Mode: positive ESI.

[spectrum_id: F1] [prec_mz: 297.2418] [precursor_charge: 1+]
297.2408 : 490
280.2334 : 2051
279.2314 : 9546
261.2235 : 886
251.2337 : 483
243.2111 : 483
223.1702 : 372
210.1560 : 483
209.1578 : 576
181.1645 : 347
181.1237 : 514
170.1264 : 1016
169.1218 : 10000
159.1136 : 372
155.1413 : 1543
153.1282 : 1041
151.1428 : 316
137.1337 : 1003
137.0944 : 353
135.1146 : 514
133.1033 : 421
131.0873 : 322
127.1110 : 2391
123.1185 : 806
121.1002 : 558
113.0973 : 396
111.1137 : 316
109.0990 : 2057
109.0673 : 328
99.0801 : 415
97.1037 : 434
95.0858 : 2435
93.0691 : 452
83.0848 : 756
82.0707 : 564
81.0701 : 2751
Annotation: Composition C18H33O3+; not identified further. Elutes at 373 s.

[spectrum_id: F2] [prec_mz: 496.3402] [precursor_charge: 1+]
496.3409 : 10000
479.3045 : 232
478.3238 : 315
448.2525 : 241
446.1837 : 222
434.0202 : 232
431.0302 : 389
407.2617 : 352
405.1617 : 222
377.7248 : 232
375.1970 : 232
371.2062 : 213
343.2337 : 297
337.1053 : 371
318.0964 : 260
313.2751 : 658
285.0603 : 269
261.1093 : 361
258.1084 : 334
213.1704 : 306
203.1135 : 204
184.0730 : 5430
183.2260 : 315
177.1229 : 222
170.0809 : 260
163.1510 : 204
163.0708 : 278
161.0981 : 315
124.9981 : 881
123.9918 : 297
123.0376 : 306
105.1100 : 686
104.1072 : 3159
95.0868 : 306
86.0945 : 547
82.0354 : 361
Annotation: Main product ions: 184.0730 C5H15NO4P+, 104.1072 C5H14NO+. Level 3: LPC 16:0 | C24H50NO7P | [M+H]+. The spectrum gives chain length, not branching or attachment site. Elutes at 345 s.

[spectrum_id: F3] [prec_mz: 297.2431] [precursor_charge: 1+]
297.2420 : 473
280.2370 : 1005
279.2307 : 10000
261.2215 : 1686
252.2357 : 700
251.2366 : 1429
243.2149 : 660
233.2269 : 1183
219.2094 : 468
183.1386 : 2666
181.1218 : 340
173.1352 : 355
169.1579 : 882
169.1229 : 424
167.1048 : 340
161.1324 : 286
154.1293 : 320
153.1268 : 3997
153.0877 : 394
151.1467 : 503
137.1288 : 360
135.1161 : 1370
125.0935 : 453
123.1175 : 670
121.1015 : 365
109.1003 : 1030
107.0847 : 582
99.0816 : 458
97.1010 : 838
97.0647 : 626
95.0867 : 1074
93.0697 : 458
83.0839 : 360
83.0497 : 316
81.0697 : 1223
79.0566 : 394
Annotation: Fragments: 279.2307 C18H31O2+, 261.2215 C18H29O+, 183.1386 C11H19O2+, 153.1268 C10H17O+. C18H33O3+; most likely C18H32O3 as [M+H]+. No structure assigned. Elutes at 379 s.

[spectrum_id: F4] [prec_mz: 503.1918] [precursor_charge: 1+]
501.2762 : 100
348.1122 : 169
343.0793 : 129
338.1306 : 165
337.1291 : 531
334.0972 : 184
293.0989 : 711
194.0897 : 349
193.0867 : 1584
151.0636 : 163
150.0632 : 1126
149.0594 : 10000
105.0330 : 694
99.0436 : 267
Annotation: C26H31O10+; most likely C26H30O10 as [M+H]+. No structure assigned. Likely class: Benzene and substituted derivatives. Elutes at 325 s.
Structure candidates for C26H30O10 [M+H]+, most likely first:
  0.22 O=C(CCC(=O)OCCOCCOC(=O)c1ccccc1)OCCOCCOC(=O)c1ccccc1 (in silico)
  0.78 something else

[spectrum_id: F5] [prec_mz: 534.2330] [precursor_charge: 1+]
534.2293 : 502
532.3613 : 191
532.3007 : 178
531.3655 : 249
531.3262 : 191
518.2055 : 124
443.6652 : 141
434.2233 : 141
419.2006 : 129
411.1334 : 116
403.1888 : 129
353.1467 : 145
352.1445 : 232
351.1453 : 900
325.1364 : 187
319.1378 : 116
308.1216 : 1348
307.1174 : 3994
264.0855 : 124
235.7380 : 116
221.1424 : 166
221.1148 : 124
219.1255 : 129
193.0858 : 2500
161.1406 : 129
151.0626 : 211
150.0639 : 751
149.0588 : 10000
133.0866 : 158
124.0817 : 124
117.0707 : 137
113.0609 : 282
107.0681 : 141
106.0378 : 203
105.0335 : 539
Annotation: Peaks explained: 307.1174 C16H19O6+, 193.0858 C11H13O3+, 149.0588 C9H9O2+, 105.0335 C7H5O+. C27H36NO10+; most likely C27H32O10 as [M+NH4]+. No structure assigned. Likely class: Benzene and substituted derivatives. Elutes at 340 s.
Structure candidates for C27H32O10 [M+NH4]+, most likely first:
  0.20 O=C(CCCC(=O)OCCOCCOC(=O)c1ccccc1)OCCOCCOC(=O)c1ccccc1 (in silico)
  0.80 something else

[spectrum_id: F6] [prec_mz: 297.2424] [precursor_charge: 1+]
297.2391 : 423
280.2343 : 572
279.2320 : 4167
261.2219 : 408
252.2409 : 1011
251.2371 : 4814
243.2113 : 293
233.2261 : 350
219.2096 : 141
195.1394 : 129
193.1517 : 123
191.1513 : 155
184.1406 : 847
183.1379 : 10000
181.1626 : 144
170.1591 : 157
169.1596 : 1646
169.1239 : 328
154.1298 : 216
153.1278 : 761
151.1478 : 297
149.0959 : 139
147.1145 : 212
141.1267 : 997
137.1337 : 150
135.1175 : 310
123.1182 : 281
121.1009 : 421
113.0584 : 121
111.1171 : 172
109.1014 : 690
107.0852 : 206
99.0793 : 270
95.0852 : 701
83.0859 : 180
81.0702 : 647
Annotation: Composition C18H33O3+; not identified further. Elutes at 377 s.

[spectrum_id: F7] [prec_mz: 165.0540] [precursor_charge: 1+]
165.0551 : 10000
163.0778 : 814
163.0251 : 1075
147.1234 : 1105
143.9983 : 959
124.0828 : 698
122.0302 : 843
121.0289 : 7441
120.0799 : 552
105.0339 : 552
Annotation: Peaks explained: 121.0289 C7H5O2+, 105.0339 C7H5O+. Composition C9H9O3+; not identified further. Elutes at 268 s.

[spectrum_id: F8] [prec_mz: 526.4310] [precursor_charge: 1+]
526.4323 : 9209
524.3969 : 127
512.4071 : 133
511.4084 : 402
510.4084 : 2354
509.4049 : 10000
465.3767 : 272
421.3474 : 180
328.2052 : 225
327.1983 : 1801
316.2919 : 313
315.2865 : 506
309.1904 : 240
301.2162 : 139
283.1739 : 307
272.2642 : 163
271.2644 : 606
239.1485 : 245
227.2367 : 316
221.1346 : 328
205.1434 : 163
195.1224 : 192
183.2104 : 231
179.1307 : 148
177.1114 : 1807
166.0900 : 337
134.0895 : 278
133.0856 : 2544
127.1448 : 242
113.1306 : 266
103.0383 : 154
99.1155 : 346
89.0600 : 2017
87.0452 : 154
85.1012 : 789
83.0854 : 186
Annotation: C27H60NO8+; most likely C27H56O8 as [M+NH4]+. No structure assigned. Likely class: Organooxygen compounds. Elutes at 394 s.
Structure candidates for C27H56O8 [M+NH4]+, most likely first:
  0.23 CCCCCCCCCCCCCOCCOCCOCCOCCOCCOCCOCCO
  0.16 CC(C)CCCCCCCCCCOCCOCCOCCOCCOCCOCCOCCO
  0.61 something else

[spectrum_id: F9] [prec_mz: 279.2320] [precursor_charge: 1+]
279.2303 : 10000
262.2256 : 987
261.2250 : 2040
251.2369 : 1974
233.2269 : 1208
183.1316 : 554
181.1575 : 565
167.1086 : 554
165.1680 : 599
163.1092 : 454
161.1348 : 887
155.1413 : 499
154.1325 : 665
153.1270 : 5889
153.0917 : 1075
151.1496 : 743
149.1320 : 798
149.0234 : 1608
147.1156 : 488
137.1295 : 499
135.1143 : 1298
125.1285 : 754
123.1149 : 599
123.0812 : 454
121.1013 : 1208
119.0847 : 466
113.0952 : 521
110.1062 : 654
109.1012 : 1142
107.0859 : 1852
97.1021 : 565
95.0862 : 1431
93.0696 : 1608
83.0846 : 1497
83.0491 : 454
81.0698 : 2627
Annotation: Composition C18H31O2+; not identified further. Elutes at 378 s.

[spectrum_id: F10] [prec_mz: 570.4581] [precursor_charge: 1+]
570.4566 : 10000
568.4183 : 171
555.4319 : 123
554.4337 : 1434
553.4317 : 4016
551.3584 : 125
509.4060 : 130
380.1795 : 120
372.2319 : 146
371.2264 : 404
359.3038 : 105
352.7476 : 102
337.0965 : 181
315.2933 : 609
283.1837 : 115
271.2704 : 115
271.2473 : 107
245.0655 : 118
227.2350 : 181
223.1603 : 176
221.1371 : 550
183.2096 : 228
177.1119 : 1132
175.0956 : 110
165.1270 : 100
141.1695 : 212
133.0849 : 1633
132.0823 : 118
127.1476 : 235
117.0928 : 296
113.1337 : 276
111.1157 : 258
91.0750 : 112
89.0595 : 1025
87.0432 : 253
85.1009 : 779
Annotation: C29H64NO9+; most likely C29H60O9 as [M+NH4]+. No structure assigned. Likely class: Organooxygen compounds. Elutes at 391 s.
Structure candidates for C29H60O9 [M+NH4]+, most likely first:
  0.33 CCCCCCCCCCCCCOCCOCCOCCOCCOCCOCCOCCOCCO
  0.07 CC(C)CCCCCCCCCCOCCOCCOCCOCCOCCOCCOCCOCCO
  0.60 something else

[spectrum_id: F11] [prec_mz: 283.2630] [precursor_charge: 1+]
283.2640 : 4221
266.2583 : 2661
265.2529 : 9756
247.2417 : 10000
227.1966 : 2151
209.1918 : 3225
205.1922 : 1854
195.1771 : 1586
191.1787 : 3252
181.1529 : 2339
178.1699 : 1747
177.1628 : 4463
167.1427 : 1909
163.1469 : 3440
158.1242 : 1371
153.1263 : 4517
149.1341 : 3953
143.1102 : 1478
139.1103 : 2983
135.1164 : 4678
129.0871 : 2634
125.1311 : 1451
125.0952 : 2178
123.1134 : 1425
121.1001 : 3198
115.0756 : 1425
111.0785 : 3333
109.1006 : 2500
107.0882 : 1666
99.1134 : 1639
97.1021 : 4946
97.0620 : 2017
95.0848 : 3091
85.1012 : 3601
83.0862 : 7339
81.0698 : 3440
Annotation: Composition C18H35O2+; not identified further. Elutes at 383 s.

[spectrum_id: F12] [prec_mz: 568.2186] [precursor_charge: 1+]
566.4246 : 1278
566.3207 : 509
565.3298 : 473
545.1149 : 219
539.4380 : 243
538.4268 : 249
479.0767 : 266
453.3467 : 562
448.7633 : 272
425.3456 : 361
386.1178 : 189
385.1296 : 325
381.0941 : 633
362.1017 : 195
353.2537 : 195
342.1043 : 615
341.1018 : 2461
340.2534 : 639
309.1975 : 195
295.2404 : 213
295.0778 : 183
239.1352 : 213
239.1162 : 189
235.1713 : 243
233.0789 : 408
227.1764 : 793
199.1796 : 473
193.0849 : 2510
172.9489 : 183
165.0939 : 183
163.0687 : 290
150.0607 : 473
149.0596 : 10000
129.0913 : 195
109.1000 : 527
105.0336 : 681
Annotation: C30H34NO10+; most likely C30H30O10 as [M+NH4]+. No structure assigned. Likely class: Benzene and substituted derivatives. Elutes at 354 s.
Structure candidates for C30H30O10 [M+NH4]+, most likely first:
  0.15 O=C(OCCOCCOC(=O)c1ccccc1C(=O)OCCOCCOC(=O)c1ccccc1)c1ccccc1 (in silico)
  0.06 O=C(OCCOCCOC(=O)c1ccc(C(=O)OCCOCCOC(=O)c2ccccc2)cc1)c1ccccc1 (in silico)
  0.79 something else

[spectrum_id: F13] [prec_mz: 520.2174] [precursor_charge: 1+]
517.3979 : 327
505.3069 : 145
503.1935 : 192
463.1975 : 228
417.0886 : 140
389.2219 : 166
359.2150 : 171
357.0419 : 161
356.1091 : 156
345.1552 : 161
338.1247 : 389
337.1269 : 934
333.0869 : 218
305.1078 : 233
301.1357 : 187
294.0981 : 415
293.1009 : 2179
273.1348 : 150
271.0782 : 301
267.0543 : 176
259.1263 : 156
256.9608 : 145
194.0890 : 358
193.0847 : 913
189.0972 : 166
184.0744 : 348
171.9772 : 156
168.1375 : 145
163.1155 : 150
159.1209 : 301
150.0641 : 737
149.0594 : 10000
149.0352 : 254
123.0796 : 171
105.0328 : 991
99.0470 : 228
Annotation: C26H34NO10+; most likely C26H30O10 as [M+NH4]+. No structure assigned. Likely class: Benzene and substituted derivatives. Elutes at 326 s.
Structure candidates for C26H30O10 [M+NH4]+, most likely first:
  0.23 O=C(CCC(=O)OCCOCCOC(=O)c1ccccc1)OCCOCCOC(=O)c1ccccc1 (in silico)
  0.77 something else

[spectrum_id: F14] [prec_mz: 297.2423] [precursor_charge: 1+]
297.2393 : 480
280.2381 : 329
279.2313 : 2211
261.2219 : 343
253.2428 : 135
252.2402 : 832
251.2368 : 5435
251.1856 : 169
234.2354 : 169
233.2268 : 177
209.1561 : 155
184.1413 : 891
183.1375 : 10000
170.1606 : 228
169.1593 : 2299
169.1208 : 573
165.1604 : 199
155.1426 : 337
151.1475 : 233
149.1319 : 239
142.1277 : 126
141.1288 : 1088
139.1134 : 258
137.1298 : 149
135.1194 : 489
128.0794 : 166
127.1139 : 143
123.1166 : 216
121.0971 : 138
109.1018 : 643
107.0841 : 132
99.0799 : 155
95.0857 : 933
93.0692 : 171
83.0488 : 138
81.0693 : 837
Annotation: Composition C18H33O3+; not identified further. Elutes at 376 s.

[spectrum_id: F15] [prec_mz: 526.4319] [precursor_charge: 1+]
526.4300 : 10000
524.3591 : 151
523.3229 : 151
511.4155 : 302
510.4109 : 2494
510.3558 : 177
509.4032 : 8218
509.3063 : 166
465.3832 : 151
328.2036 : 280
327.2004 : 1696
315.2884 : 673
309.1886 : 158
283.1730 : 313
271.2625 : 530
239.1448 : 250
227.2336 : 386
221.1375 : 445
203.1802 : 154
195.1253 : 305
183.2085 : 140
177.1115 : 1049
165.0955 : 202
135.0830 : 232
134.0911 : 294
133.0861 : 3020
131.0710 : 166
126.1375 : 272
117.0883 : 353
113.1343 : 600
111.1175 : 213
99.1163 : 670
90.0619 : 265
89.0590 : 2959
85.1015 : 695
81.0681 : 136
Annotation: C27H60NO8+; most likely C27H56O8 as [M+NH4]+. No structure assigned. Likely class: Organooxygen compounds. Elutes at 392 s.
Structure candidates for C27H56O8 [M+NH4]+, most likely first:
  0.23 CCCCCCCCCCCCCOCCOCCOCCOCCOCCOCCOCCO
  0.16 CC(C)CCCCCCCCCCOCCOCCOCCOCCOCCOCCOCCO
  0.61 something else

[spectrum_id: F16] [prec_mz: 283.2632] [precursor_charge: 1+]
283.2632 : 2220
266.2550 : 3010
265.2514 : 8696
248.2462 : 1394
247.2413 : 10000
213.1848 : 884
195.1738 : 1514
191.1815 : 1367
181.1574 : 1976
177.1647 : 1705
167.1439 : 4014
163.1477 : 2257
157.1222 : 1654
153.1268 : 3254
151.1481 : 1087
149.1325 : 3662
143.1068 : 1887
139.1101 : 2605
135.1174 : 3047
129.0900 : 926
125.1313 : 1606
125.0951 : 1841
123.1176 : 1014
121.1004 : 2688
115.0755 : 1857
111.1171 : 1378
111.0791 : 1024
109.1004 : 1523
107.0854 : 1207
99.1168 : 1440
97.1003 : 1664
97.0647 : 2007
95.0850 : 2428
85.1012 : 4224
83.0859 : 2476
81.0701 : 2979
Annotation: Composition C18H35O2+; not identified further. Elutes at 382 s.

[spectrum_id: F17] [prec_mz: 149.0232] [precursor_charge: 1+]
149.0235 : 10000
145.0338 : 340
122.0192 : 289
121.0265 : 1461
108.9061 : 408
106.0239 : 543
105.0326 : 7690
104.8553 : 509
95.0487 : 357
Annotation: Composition C8H5O3+; not identified further. Elutes at 272 s.

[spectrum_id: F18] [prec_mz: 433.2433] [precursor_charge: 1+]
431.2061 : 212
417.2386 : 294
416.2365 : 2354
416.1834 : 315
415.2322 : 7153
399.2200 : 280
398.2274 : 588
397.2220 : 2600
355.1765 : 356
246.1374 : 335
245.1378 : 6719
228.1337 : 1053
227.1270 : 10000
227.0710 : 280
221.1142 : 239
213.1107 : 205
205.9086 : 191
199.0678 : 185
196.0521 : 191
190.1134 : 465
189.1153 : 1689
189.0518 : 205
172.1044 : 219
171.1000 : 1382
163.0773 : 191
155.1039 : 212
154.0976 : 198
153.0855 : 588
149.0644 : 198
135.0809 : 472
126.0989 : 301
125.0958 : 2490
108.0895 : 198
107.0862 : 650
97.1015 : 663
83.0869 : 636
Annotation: Tentative composition C21H37O9+. Elutes at 252 s.

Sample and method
Species: Homo sapiens
Mass spectrometer: maXis
Preparation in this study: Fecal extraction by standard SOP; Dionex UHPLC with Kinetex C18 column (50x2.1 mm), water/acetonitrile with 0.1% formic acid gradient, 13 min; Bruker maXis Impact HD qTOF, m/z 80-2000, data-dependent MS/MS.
Material: feces
Project: Danone fermentation study
